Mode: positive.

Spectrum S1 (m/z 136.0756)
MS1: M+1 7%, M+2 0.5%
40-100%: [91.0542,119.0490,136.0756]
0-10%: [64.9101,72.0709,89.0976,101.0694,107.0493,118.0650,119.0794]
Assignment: Ion formula C8H10NO+; adduct and structure open. May be an in-source fragment. Elutes at 8.5 min. Collision energy 40.
Fragment ions: m/z 91.0542 C7H7+ (loss of CH3NO); m/z 107.0493 C7H7O+ (loss of CH3N); m/z 118.0650 C8H8N+ (loss of H2O); m/z 119.0490 C8H7O+ (loss of NH3); m/z 136.0756 precursor

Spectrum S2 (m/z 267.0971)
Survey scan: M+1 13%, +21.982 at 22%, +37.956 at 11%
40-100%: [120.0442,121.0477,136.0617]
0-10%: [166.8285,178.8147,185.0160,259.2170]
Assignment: No annotation. Elutes at 9.1 min. Collision energy 40.

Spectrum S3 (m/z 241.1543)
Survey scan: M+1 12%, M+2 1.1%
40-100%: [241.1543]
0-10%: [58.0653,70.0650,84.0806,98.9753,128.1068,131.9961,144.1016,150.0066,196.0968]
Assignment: Ion formula C12H21N2O3+; adduct and structure open. Likely class: Carboxylic acids and derivatives. Elutes at 9.7 min. Collision energy 40.
Fragment ions: m/z 58.0653 C3H8N+; m/z 70.0650 C4H8N+; m/z 84.0806 C5H10N+; m/z 128.1068 C7H14NO+; m/z 144.1016 C7H14NO2+ (loss of C5H7NO); m/z 196.0968 C10H14NO3+ (loss of C2H7N); m/z 241.1543 precursor
Chance of each structure: N,N-dimethyl-prolyl-proline, C[N+]1(C)CCCC1C(=O)N1CCCC1C(=O)O as [M]+: 0.30; CN(C)CCC=CC(=O)N1CCCC1C(=O)O as [M+H]+ (in silico): 0.03; other: 0.67

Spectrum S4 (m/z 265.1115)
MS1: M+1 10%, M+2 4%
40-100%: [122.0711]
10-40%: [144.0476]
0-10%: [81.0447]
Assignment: Ion formula C12H17N4OS+; adduct and structure open. Likely class: Diazines. Elutes at 9.8 min. Collision energy 40.
Fragment ions: m/z 81.0447 C4H5N2+; m/z 122.0711 C6H8N3+; m/z 144.0476 C6H10NOS+

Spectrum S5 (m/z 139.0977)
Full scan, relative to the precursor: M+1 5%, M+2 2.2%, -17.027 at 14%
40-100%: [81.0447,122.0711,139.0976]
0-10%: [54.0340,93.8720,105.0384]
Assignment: Ion formula C6H11N4+; adduct and structure open. Elutes at 9.6 min. Collision energy 40.
Fragment ions: m/z 81.0447 C4H5N2+ (loss of C2H6N2); m/z 122.0711 C6H8N3+ (loss of NH3); m/z 139.0976 precursor

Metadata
Species: Mus musculus
Acquired on: Thermo Q Exactive Orbitrap
Strain: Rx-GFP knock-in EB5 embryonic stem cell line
Genotype: wild type
Material: embryonic stem cell derived eye organoids
Treatment: none (no isotopic labeling)
Extract: 80% methanol
Sample metadata: chromatography: HILIC; XBridge BEH Amide (100 x 3.0mm, 3.5um)
Title: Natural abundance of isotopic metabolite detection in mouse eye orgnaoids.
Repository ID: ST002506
